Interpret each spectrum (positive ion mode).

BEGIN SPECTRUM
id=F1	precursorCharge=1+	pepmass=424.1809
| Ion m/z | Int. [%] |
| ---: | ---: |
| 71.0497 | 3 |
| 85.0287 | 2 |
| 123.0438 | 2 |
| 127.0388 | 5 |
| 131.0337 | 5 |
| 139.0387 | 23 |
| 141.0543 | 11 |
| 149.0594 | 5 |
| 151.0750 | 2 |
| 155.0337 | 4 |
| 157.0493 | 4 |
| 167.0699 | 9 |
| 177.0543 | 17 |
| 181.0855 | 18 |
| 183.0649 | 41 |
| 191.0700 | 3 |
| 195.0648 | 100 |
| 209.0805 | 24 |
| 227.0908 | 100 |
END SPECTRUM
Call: [M+NH4]+, C17H26O11, COC(=O)C1=COC(OC2OC(CO)C(O)C(O)C2O)C2C(C)OC(O)CC12, Morroniside [level 2] A positional isomer or stereoisomer could give the same spectrum. It comes off at 3.4 min.
Peaks: m/z 127.0388 C6H7O3+ | m/z 131.0337 C5H7O4+ | m/z 139.0387 C7H7O3+ | m/z 141.0543 C7H9O3+ | m/z 149.0594 C9H9O2+ | m/z 151.0750 C9H11O2+ | m/z 157.0493 C7H9O4+ | m/z 167.0699 C9H11O3+ | m/z 177.0543 C10H9O3+ | m/z 181.0855 C10H13O3+ | m/z 183.0649 C9H11O4+ | m/z 191.0700 C11H11O3+ | m/z 195.0648 C10H11O4+ | m/z 209.0805 C11H13O4+ | m/z 227.0908 C11H15O5+ loss of C6H15NO6

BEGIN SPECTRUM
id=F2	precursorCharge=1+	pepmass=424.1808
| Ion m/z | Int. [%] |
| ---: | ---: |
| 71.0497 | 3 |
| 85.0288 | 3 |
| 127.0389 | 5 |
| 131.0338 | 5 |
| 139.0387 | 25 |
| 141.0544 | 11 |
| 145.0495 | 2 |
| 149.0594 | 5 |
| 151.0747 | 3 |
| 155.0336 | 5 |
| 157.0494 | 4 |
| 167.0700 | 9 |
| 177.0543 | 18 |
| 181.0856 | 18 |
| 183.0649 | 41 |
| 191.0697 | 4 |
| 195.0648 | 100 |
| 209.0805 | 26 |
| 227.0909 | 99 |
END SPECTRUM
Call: Neutral formula C17H26O11 ([M+NH4]+); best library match Morroniside, SMILES COC(=O)C1=COC(OC2OC(CO)C(O)C(O)C2O)C2C(C)OC(O)CC12. No standard was run, so an isomer is possible. It comes off at 3.5 min.
Peaks: m/z 127.0389 C6H7O3+ | m/z 131.0338 C5H7O4+ | m/z 139.0387 C7H7O3+ | m/z 141.0544 C7H9O3+ | m/z 149.0594 C9H9O2+ | m/z 151.0747 C9H11O2+ | m/z 157.0494 C7H9O4+ | m/z 167.0700 C9H11O3+ | m/z 177.0543 C10H9O3+ | m/z 181.0856 C10H13O3+ | m/z 183.0649 C9H11O4+ | m/z 191.0697 C11H11O3+ | m/z 195.0648 C10H11O4+ | m/z 209.0805 C11H13O4+ | m/z 227.0909 C11H15O5+ loss of C6H15NO6

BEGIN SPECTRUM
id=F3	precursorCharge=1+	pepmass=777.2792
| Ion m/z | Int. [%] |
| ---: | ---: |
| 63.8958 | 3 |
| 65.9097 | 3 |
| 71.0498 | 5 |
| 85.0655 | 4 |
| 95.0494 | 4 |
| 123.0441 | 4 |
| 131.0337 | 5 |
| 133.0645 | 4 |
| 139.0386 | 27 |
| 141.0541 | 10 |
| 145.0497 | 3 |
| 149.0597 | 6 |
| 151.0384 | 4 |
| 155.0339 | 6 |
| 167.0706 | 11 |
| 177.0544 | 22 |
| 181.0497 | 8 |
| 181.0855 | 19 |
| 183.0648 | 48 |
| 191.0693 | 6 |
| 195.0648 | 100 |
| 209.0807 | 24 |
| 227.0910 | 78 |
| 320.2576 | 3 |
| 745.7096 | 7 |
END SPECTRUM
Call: The ion is C34H49O20+. (p = 1.00). It comes off at 3.5 min.
Peaks: m/z 71.0498 C4H7O+ | m/z 131.0337 C5H7O4+ | m/z 139.0386 C7H7O3+ | m/z 141.0541 C7H9O3+ | m/z 149.0597 C9H9O2+ | m/z 155.0339 C7H7O4+ | m/z 167.0706 C9H11O3+ | m/z 177.0544 C10H9O3+ | m/z 181.0497 C9H9O4+ | m/z 181.0855 C10H13O3+ | m/z 183.0648 C9H11O4+ | m/z 191.0693 C11H11O3+ | m/z 195.0648 C10H11O4+ | m/z 209.0807 C11H13O4+ | m/z 227.0910 C11H15O5+

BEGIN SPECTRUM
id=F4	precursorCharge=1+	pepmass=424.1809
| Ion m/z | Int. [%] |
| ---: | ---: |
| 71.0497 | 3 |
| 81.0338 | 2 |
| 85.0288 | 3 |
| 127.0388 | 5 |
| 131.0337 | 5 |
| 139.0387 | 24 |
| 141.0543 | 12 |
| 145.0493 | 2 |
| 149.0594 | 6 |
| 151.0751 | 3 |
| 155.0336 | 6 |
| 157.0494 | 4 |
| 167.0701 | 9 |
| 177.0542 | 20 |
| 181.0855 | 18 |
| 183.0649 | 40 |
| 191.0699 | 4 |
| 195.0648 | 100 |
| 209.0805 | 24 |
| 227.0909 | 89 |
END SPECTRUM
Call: Neutral formula C17H26O11 ([M+NH4]+); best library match Morroniside, SMILES COC(=O)C1=COC(OC2OC(CO)C(O)C(O)C2O)C2C(C)OC(O)CC12. Isomers are not excluded. It comes off at 3.5 min.
Peaks: m/z 127.0388 C6H7O3+ | m/z 131.0337 C5H7O4+ | m/z 139.0387 C7H7O3+ | m/z 141.0543 C7H9O3+ | m/z 149.0594 C9H9O2+ | m/z 151.0751 C9H11O2+ | m/z 157.0494 C7H9O4+ | m/z 167.0701 C9H11O3+ | m/z 177.0542 C10H9O3+ | m/z 181.0855 C10H13O3+ | m/z 183.0649 C9H11O4+ | m/z 191.0699 C11H11O3+ | m/z 195.0648 C10H11O4+ | m/z 209.0805 C11H13O4+ | m/z 227.0909 C11H15O5+ loss of C6H15NO6

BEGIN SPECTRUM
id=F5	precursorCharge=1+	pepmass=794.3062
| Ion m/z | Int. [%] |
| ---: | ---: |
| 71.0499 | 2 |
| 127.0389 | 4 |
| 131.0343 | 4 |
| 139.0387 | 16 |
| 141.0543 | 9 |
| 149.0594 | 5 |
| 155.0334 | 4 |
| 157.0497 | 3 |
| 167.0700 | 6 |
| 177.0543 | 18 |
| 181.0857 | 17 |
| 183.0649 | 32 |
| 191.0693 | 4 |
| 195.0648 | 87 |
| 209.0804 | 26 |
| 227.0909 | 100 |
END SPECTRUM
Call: C34H52NO20+; most likely C34H48O20 as [M+NH4]+. No structure assigned. (p = 0.99). It comes off at 3.5 min.
Peaks: m/z 127.0389 C6H7O3+ | m/z 139.0387 C7H7O3+ | m/z 141.0543 C7H9O3+ | m/z 149.0594 C9H9O2+ | m/z 167.0700 C9H11O3+ | m/z 177.0543 C10H9O3+ | m/z 181.0857 C10H13O3+ | m/z 183.0649 C9H11O4+ | m/z 191.0693 C11H11O3+ | m/z 195.0648 C10H11O4+ | m/z 209.0804 C11H13O4+ | m/z 227.0909 C11H15O5+

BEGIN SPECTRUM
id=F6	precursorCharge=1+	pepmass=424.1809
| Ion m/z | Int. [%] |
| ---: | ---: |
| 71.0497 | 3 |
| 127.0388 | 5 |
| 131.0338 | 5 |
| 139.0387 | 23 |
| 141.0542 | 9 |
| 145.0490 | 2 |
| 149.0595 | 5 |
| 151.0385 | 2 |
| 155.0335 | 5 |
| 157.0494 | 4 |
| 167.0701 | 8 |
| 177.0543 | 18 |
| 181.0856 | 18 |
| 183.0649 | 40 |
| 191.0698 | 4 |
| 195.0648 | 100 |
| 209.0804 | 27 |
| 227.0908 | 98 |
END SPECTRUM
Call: [M+NH4]+ of Morroniside (C17H26O11); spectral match. COC(=O)C1=COC(OC2OC(CO)C(O)C(O)C2O)C2C(C)OC(O)CC12 No standard was run, so an isomer is possible. It comes off at 3.5 min.
Peaks: m/z 127.0388 C6H7O3+ | m/z 131.0338 C5H7O4+ | m/z 139.0387 C7H7O3+ | m/z 141.0542 C7H9O3+ | m/z 149.0595 C9H9O2+ | m/z 157.0494 C7H9O4+ | m/z 167.0701 C9H11O3+ | m/z 177.0543 C10H9O3+ | m/z 181.0856 C10H13O3+ | m/z 183.0649 C9H11O4+ | m/z 191.0698 C11H11O3+ | m/z 195.0648 C10H11O4+ | m/z 209.0804 C11H13O4+ | m/z 227.0908 C11H15O5+ loss of C6H15NO6

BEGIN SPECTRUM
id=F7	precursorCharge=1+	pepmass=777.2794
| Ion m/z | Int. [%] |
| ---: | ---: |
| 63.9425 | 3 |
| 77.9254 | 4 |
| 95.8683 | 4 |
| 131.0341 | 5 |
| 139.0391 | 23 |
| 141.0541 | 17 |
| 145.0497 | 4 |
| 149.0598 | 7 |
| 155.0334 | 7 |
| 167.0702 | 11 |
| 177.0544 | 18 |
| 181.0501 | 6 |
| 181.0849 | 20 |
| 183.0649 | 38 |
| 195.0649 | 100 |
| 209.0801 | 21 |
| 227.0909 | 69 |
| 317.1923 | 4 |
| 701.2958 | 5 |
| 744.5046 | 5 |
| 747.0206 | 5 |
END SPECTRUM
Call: The ion is C34H49O20+. (p = 1.00). It comes off at 3.5 min.
Peaks: m/z 131.0341 C5H7O4+ | m/z 139.0391 C7H7O3+ | m/z 141.0541 C7H9O3+ | m/z 145.0497 C6H9O4+ | m/z 149.0598 C9H9O2+ | m/z 155.0334 C7H7O4+ | m/z 167.0702 C9H11O3+ | m/z 177.0544 C10H9O3+ | m/z 181.0501 C9H9O4+ | m/z 181.0849 C10H13O3+ | m/z 183.0649 C9H11O4+ | m/z 195.0649 C10H11O4+ | m/z 209.0801 C11H13O4+ | m/z 227.0909 C11H15O5+

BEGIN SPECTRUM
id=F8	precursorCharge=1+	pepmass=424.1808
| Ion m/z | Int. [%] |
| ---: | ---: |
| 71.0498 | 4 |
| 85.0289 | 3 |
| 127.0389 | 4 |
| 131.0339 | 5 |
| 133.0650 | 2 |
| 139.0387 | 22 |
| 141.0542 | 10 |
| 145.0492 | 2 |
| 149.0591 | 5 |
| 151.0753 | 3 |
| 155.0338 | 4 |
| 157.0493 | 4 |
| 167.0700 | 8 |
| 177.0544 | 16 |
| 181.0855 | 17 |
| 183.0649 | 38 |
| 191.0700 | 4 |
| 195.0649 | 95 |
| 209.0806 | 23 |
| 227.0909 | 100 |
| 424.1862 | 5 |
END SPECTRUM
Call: [M+NH4]+, C17H26O11, COC(=O)C1=COC(OC2OC(CO)C(O)C(O)C2O)C2C(C)OC(O)CC12, Morroniside [level 2] Isomers are not excluded. It comes off at 3.5 min.
Peaks: m/z 127.0389 C6H7O3+ | m/z 131.0339 C5H7O4+ | m/z 139.0387 C7H7O3+ | m/z 141.0542 C7H9O3+ | m/z 149.0591 C9H9O2+ | m/z 151.0753 C9H11O2+ | m/z 157.0493 C7H9O4+ | m/z 167.0700 C9H11O3+ | m/z 177.0544 C10H9O3+ | m/z 181.0855 C10H13O3+ | m/z 183.0649 C9H11O4+ | m/z 191.0700 C11H11O3+ | m/z 195.0649 C10H11O4+ | m/z 209.0806 C11H13O4+ | m/z 227.0909 C11H15O5+ loss of C6H15NO6

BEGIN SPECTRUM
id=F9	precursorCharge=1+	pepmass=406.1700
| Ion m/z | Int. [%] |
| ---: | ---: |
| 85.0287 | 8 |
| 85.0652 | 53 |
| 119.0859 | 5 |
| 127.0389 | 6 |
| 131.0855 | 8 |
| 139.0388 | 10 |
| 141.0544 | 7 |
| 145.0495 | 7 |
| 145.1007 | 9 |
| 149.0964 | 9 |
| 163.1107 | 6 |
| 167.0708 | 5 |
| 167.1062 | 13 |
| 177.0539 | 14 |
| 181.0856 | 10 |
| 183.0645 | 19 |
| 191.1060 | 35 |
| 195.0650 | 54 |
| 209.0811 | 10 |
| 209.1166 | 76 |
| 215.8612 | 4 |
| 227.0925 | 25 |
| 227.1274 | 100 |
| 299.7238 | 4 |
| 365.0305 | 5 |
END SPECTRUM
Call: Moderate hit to Verbenalin, COC(=O)C1=COC(OC2OC(CO)C(O)C(O)C2O)C2C(C)CC(=O)C12; C17H24O10 as [M+NH4]+. The formula is firmer than the structure. It comes off at 3.5 min.
Peaks: m/z 85.0652 C5H9O+ | m/z 191.1060 C12H15O2+ | m/z 195.0650 C10H11O4+ | m/z 209.1166 C12H17O3+ loss of C5H11NO7 | m/z 227.1274 C12H19O4+ loss of C5H9NO6

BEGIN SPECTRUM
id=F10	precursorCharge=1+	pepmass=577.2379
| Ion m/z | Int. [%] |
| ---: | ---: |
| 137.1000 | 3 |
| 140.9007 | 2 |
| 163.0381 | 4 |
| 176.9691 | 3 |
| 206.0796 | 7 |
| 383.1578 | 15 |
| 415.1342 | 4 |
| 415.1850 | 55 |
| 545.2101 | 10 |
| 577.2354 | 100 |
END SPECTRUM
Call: C28H37N2O11+; most likely C28H36N2O11 as [M+H]+. No structure assigned. (p = 0.97). It comes off at 3.5 min.
Peaks: m/z 163.0381 C9H7O3+ | m/z 383.1578 C18H25NO8+• | m/z 415.1342 C17H23N2O10+ loss of C11H14O | m/z 415.1850 C22H27N2O6+ loss of C6H10O5 | m/z 577.2354 precursor

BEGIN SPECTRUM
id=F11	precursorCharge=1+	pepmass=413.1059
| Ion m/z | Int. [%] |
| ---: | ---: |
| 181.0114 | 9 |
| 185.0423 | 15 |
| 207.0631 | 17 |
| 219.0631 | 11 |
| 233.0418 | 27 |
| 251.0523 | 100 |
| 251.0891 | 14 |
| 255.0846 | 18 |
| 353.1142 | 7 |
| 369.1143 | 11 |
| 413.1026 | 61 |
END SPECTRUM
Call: Secologanoside 7-methyl ester, C16H22O11, [M+Na]+, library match (level 2). SMILES C(=O)(O)CC1C(C(=O)O)=COC(OC2OC(CO)C(O)C(O)C2O)C1C=C No standard was run, so an isomer is possible. It comes off at 3.5 min.
Peaks: m/z 181.0114 C6H6NaO5+ | m/z 185.0423 C6H10NaO5+ | m/z 207.0631 C9H12NaO4+ | m/z 233.0418 C10H10NaO5+ loss of C6H12O6 | m/z 251.0523 C10H12NaO6+ loss of C6H10O5 | m/z 369.1143 C15H22NaO9+ loss of CO2 | m/z 413.1026 precursor

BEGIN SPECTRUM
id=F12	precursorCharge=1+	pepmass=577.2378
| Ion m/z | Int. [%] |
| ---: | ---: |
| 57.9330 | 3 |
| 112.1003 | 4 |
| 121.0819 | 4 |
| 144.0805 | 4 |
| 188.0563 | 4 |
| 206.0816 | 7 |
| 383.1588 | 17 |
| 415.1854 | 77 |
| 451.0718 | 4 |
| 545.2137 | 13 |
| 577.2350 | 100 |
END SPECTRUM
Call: C28H37N2O11+; most likely C28H36N2O11 as [M+H]+. No structure assigned. (p = 0.97). It comes off at 3.6 min.
Peaks: m/z 144.0805 C10H10N+ | m/z 206.0816 C11H12NO3+ | m/z 383.1588 C21H23N2O5+ loss of C7H14O6 | m/z 415.1854 C22H27N2O6+ loss of C6H10O5 | m/z 545.2137 C27H33N2O10+ loss of CH4O | m/z 577.2350 precursor

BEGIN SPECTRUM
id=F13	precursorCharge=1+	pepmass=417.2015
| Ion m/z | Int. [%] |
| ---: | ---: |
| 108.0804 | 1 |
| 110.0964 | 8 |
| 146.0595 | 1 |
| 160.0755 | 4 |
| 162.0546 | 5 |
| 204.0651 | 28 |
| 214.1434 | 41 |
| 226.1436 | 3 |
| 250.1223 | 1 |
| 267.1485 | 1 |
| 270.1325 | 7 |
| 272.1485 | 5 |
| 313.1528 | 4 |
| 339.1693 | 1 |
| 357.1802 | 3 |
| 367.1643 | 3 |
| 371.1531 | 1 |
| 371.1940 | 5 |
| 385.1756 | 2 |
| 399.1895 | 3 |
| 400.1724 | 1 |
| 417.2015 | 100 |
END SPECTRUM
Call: C22H29N2O6+; most likely C22H28N2O6 as [M+H]+. No structure assigned. (p = 0.99). It comes off at 3.6 min.
Peaks: m/z 110.0964 C7H12N+ | m/z 160.0755 C10H10NO+ | m/z 162.0546 C9H8NO2+ | m/z 204.0651 C11H10NO3+ | m/z 214.1434 C11H20NO3+ | m/z 226.1436 C12H20NO3+ loss of C10H9NO3 | m/z 270.1325 C13H20NO5+ loss of C9H9NO | m/z 272.1485 C13H22NO5+ loss of C9H7NO | m/z 357.1802 C20H25N2O4+ loss of C2H4O2 | m/z 367.1643 C21H23N2O4+ loss of CH6O2 | m/z 385.1756 C21H25N2O5+ loss of CH4O | m/z 417.2015 precursor
Chance of each structure for C22H28N2O6 [M+H]+: 0.44 CCC1CN2C(C(=O)O)Cc3c([nH]c4ccc(O)cc34)C2CC1C(CO)C(=O)OC | 0.56 other

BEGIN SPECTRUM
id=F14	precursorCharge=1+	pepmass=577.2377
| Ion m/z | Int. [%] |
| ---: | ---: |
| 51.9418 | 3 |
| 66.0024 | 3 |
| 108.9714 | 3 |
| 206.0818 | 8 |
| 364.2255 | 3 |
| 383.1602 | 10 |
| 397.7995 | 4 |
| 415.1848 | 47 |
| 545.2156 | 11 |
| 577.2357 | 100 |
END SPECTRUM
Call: C28H37N2O11+; most likely C28H36N2O11 as [M+H]+. No structure assigned. Likely class: Indoles and derivatives. (p = 0.96). It comes off at 3.6 min.
Peaks: m/z 206.0818 C11H12NO3+ | m/z 383.1602 C21H23N2O5+ loss of C7H14O6 | m/z 415.1848 C22H27N2O6+ loss of C6H10O5 | m/z 577.2357 precursor

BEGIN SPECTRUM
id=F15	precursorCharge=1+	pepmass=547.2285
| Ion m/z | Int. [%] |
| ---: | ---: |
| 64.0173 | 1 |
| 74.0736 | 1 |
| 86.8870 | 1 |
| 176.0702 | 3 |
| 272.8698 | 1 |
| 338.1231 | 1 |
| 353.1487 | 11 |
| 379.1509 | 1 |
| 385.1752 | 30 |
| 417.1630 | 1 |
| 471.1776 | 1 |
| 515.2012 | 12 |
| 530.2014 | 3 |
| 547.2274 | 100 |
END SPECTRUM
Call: C27H35N2O10+; most likely C27H34N2O10 as [M+H]+. No structure assigned. (p = 0.97). It comes off at 3.6 min.
Peaks: m/z 176.0702 C10H10NO2+ | m/z 338.1231 C16H20NO7+ | m/z 353.1487 C20H21N2O4+ loss of C7H14O6 | m/z 385.1752 C21H25N2O5+ loss of C6H10O5 | m/z 515.2012 C26H31N2O9+ loss of CH4O | m/z 530.2014 C27H32NO10+ loss of NH3 | m/z 547.2274 precursor
Chance of each structure for C27H34N2O10 [M+H]+: 0.10 COC(=O)C1=COC(C)C2CN3CCC4(C(=O)Nc5cc(OC6OC(CO)C(O)C(O)C6O)ccc54)C3CC12 (in silico) | 0.05 COC(=O)C1=COC(C)C2CN3CCC4(C(=O)Nc5c(OC6OC(CO)C(O)C(O)C6O)cccc54)C3CC12 (in silico) | 0.03 COC(=O)C1=COC(C)C2CN3CCC4(C(=O)Nc5ccc(OC6OC(CO)C(O)C(O)C6O)cc54)C3CC12 (in silico) | 0.82 other

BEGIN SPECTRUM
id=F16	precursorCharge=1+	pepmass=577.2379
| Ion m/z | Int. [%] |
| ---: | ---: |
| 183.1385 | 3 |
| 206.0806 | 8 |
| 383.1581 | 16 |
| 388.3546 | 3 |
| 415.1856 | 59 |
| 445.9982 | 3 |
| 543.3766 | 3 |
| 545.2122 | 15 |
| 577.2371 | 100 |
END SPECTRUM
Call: C28H37N2O11+; most likely C28H36N2O11 as [M+H]+. No structure assigned. Likely class: Indoles and derivatives. (p = 0.97). It comes off at 3.6 min.
Peaks: m/z 183.1385 C11H19O2+ | m/z 206.0806 C11H12NO3+ | m/z 415.1856 C22H27N2O6+ loss of C6H10O5 | m/z 545.2122 C27H33N2O10+ loss of CH4O | m/z 577.2371 precursor

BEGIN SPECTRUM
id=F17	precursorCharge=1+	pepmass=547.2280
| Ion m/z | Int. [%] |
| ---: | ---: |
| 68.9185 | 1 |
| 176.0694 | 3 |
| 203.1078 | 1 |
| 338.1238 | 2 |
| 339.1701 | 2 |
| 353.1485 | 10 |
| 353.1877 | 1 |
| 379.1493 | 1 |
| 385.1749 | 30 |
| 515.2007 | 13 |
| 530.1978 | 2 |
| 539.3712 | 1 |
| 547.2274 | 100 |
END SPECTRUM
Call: C27H35N2O10+; most likely C27H34N2O10 as [M+H]+. No structure assigned. (p = 0.97). It comes off at 3.6 min.
Peaks: m/z 176.0694 C10H10NO2+ | m/z 338.1238 C16H20NO7+ | m/z 339.1701 C20H23N2O3+ | m/z 353.1485 C20H21N2O4+ loss of C7H14O6 | m/z 379.1493 C18H23N2O7+ loss of C9H12O3 | m/z 385.1749 C21H25N2O5+ loss of C6H10O5 | m/z 515.2007 C26H31N2O9+ loss of CH4O | m/z 547.2274 precursor
Chance of each structure for C27H34N2O10 [M+H]+: 0.10 COC(=O)C1=COC(C)C2CN3CCC4(C(=O)Nc5cc(OC6OC(CO)C(O)C(O)C6O)ccc54)C3CC12 (in silico) | 0.05 COC(=O)C1=COC(C)C2CN3CCC4(C(=O)Nc5c(OC6OC(CO)C(O)C(O)C6O)cccc54)C3CC12 (in silico) | 0.03 COC(=O)C1=COC(C)C2CN3CCC4(C(=O)Nc5ccc(OC6OC(CO)C(O)C(O)C6O)cc54)C3CC12 (in silico) | 0.82 other

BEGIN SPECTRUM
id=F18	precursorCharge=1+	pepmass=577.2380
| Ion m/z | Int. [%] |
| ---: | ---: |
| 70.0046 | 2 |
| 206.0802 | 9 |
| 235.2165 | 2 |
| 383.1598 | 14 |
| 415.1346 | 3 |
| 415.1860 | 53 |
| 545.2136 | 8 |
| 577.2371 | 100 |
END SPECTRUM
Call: C28H37N2O11+; most likely C28H36N2O11 as [M+H]+. No structure assigned. (p = 0.98). It comes off at 3.6 min.
Peaks: m/z 206.0802 C11H12NO3+ | m/z 235.2165 C15H27N2+ | m/z 383.1598 C21H23N2O5+ loss of C7H14O6 | m/z 415.1346 C17H23N2O10+ loss of C11H14O | m/z 415.1860 C22H27N2O6+ loss of C6H10O5 | m/z 545.2136 C27H33N2O10+ loss of CH4O | m/z 577.2371 precursor

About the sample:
Sample origin: Phyla scaberrima
Instrument: Orbitrap Fusion
Study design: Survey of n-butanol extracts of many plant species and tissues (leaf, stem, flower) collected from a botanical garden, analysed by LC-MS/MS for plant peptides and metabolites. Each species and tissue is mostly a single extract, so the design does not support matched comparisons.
Setting: botanical garden, adult live plants
Material: stem
Data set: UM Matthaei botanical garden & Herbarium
Tags: Plant peptides
